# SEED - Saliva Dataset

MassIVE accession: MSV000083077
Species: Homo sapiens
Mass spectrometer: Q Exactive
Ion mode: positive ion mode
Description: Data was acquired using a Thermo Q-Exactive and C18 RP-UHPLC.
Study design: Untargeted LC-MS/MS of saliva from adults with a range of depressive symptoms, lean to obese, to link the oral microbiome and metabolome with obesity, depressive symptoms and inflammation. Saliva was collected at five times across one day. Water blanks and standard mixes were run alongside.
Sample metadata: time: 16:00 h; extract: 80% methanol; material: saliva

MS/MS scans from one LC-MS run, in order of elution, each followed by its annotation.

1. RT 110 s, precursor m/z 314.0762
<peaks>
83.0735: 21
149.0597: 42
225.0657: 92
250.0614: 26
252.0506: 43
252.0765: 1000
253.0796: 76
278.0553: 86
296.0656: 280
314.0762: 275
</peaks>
C15H12N3O5+; most likely C15H11N3O5 as [M+H]+. No structure assigned.
Peak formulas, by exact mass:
149.0597 C9H9O2+ loss of C6H3N3O3
225.0657 C13H9N2O2+ loss of C2H3NO3
252.0765 C14H10N3O2+ loss of CH2O3
278.0553 C15H8N3O3+ loss of 2 H2O
296.0656 C15H10N3O4+ loss of H2O
314.0762 precursor

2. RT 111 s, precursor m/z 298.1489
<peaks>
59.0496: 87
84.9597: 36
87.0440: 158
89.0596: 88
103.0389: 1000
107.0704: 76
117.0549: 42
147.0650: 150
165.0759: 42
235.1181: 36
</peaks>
C11H24NO8+; most likely C11H20O8 as [M+NH4]+. No structure assigned.
Peak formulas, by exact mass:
59.0496 C3H7O+
87.0440 C4H7O2+
89.0596 C4H9O2+
103.0389 C4H7O3+ loss of C7H17NO5
107.0704 C4H11O3+ loss of C7H13NO5
117.0549 C5H9O3+ loss of C6H15NO5
147.0650 C6H11O4+ loss of C5H13NO4
165.0759 C6H13O5+ loss of C5H11NO3

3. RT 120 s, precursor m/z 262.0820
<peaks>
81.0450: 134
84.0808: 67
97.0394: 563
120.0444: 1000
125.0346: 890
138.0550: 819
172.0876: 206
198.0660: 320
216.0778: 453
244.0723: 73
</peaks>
C12H12N3O4+; most likely C12H11N3O4 as [M+H]+. No structure assigned.
Peak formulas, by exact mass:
81.0450 C4H5N2+ loss of C8H7NO4
97.0394 C4H5N2O+ loss of C8H7NO3
120.0444 C7H6NO+ loss of C5H6N2O3
125.0346 C5H5N2O2+ loss of C7H7NO2
138.0550 C7H8NO2+ loss of C5H4N2O2
172.0876 C10H10N3+ loss of C2H2O4
198.0660 C11H8N3O+ loss of CH2O2 + H2O
216.0778 C11H10N3O2+ loss of CH2O2
244.0723 C12H10N3O3+ loss of H2O
Ranked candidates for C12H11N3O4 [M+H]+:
O=C(O)c1ccccc1NC(C(=O)O)c1cnc[nH]1 (in silico) (0.19)
O=C(O)c1ccc(NC(C(=O)O)c2cnc[nH]2)cc1 (in silico) (0.04)
not listed (0.77)

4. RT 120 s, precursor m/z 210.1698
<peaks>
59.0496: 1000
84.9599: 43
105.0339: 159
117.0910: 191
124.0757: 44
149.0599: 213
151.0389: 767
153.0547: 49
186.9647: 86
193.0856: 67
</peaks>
C9H24NO4+; most likely C9H20O4 as [M+NH4]+. No structure assigned.
Peak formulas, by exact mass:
59.0496 C3H7O+ loss of C6H17NO3
117.0910 C6H13O2+ loss of C3H11NO2
Ranked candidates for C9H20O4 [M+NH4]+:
2-[2-(2-hydroxypropoxy)propoxy]propan-1-ol, CC(O)COC(C)COC(C)CO (0.08)
3-[3-(3-hydroxypropoxy)propoxy]propan-1-ol, OCCCOCCCOCCCO (0.08)
not listed (0.84)

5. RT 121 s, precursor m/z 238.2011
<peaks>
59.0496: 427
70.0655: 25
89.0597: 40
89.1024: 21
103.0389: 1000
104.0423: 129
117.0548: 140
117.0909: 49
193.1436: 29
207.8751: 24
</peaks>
C11H28NO4+; most likely C11H24O4 as [M+NH4]+. No structure assigned.
Peak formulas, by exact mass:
59.0496 C3H7O+ loss of C8H21NO3
103.0389 C4H7O3+ loss of C7H21NO
117.0548 C5H9O3+ loss of C6H19NO
117.0909 C6H13O2+ loss of C5H15NO2

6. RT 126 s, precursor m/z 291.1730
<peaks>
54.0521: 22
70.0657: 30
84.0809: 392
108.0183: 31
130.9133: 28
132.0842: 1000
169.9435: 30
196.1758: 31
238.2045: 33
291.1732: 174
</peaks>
C13H27N2O3S+; most likely C13H26N2O3S as [M+H]+. No structure assigned.
Peak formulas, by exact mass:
84.0809 C5H10N+
132.0842 C6H14NS+ loss of C7H13NO3
291.1732 precursor

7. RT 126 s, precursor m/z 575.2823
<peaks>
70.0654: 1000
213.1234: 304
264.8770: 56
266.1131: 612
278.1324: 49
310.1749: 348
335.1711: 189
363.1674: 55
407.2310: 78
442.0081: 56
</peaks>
C27H39N6O8+; most likely C27H38N6O8 as [M+H]+. No structure assigned.
Peak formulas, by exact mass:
70.0654 C4H8N+
213.1234 C10H17N2O3+
266.1131 C12H16N3O4+
Ranked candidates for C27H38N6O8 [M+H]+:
O=C1CCC(C(=O)NCC(=O)N2CCCC2C(=O)N2CCCC2C(=O)N2CCCC2C(=O)N2CCCC2C(=O)O)N1 (in silico) (0.19)
not listed (0.81)

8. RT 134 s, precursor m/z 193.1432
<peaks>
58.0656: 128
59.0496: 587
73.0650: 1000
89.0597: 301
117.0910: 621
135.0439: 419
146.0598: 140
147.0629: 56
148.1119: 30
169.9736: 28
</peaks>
C9H21O4+; most likely C9H20O4 as [M+H]+. No structure assigned.
Peak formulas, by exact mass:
59.0496 C3H7O+ loss of C6H14O3
73.0650 C4H9O+ loss of C5H12O3
89.0597 C4H9O2+ loss of C5H12O2
117.0910 C6H13O2+ loss of C3H8O2
